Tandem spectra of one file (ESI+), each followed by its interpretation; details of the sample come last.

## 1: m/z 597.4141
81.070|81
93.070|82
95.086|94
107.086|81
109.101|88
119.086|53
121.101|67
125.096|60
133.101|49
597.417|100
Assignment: C37H57O6+ fits the precursor and fragments; [M+H]+ of C37H56O6. Structure not assigned. RT 5.5 min.
Peak formulas, by exact mass: 597.417: C37H57O6+ precursor | 119.086: C9H11+ | 109.101: C8H13+ | 107.086: C8H11+ | 95.086: C7H11+ | 93.070: C7H9+ | 81.070: C6H9+

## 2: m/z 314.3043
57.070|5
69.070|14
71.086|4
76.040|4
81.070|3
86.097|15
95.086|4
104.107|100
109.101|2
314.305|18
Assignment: C19H40NO2+; most likely C19H39NO2 as [M+H]+. No structure assigned. RT 5.5 min.
Ranked candidates for C19H39NO2 [M+H]+: 0.16 N-[(2R)-1-hydroxy-3-methylbutan-2-yl]tetradecanamide, CCCCCCCCCCCCCC(=O)NC(CO)C(C)C | 0.84 something else
Peak formulas, by exact mass: 314.305: C19H40NO2+ precursor | 104.107: C5H14NO+ | 95.086: C7H11+ | 86.097: C5H12N+ | 69.070: C5H9+ | 57.070: C4H9+

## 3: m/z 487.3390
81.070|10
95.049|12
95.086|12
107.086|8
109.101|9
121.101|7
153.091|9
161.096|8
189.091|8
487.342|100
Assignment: Composition C30H47O5+; not identified further. Another ion of the same compound would help confirm this. RT 5.5 min.
Peak formulas, by exact mass: 487.342: C30H47O5+ precursor | 189.091: C12H13O2+ | 161.096: C11H13O+ | 153.091: C9H13O2+ | 109.101: C8H13+ | 107.086: C8H11+ | 95.086: C7H11+ | 95.049: C6H7O+ | 81.070: C6H9+

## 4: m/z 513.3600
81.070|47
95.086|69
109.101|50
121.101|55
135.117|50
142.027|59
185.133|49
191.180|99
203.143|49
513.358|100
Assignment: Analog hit: 3-O-acetyl-11-hydroxy-beta-boswellic acid | CC(=O)OC1CCC2(C)C(CCC3(C)C2C(O)C=C2C4C(C)C(C)CCC4(C)CCC23C)C1(C)C(=O)O | [M+H-H2O]+ | delta +15.9949 | +O. That gives C32H49O5+. The scaffold is a hypothesis. RT 5.6 min.
Peak formulas, by exact mass: 513.358: C32H49O5+ precursor | 203.143: C14H19O+ | 191.180: C14H23+ | 185.133: C14H17+ | 109.101: C8H13+ | 95.086: C7H11+ | 81.070: C6H9+

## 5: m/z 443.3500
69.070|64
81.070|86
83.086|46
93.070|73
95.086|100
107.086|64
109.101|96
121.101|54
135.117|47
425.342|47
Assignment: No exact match. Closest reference: 11-oxo-alpha-amyrin, CC1CCC2(C)CCC3(C)C(=CC(=O)C4C5(C)CCC(O)C(C)(C)C5CCC43C)C2C1C ([M+H]+ 441.3727), shifted by +1.9793 (+O -CH2). Likely C29H46O3, observed as [M+H]+. The scaffold is a hypothesis. RT 5.6 min.
Peak formulas, by exact mass: 109.101: C8H13+ | 107.086: C8H11+ | 95.086: C7H11+ | 93.070: C7H9+ | 83.086: C6H11+ | 81.070: C6H9+ | 69.070: C5H9+

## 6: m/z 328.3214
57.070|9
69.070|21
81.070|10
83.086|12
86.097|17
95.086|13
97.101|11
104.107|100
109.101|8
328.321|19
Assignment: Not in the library, but it fragments like Pentadecanoyl Ethanolamide (CCCCCCCCCCCCCCC(=O)NCCO) offset by +42.0470 = +C3H6. Formula C20H41NO2, [M+H]+. Treat the relationship as a lead only. RT 5.6 min.
Peak formulas, by exact mass: 328.321: C20H42NO2+ precursor | 109.101: C8H13+ | 104.107: C5H14NO+ | 97.101: C7H13+ | 95.086: C7H11+ | 83.086: C6H11+ | 81.070: C6H9+ | 69.070: C5H9+ | 57.070: C4H9+

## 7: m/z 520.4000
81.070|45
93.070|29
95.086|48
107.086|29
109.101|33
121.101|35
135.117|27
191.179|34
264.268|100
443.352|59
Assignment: Tentative composition C31H54NO5+. RT 5.6 min.
Peak formulas, by exact mass: 443.352: C29H47O3+ (C2H7NO2 lost) | 264.268: C18H34N+ | 191.179: C14H23+ | 109.101: C8H13+ | 107.086: C8H11+ | 95.086: C7H11+ | 93.070: C7H9+ | 81.070: C6H9+

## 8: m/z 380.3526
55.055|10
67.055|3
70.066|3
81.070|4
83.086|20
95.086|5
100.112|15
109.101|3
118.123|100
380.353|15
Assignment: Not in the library, but it fragments like NAE 18:2 offset by +56.0626 = +C4H8. So [M+H]+ of C24H45NO2. Probably C4H8 more (longer chain); the site is not known. Treat the relationship as a lead only. RT 5.7 min.
Peak formulas, by exact mass: 380.353: C24H46NO2+ precursor | 118.123: C6H16NO+ | 109.101: C8H13+ | 95.086: C7H11+ | 83.086: C6H11+ | 81.070: C6H9+ | 67.055: C5H7+ | 55.055: C4H7+

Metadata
Source: Homo sapiens
Instrument: Q Exactive
Method: C18 positive ESI, Q Exactive
Clinical group: healthy
Material: feces
Extract: ethanol-water (9:1)
Title: Amerindians UrbanizationGradient
Repository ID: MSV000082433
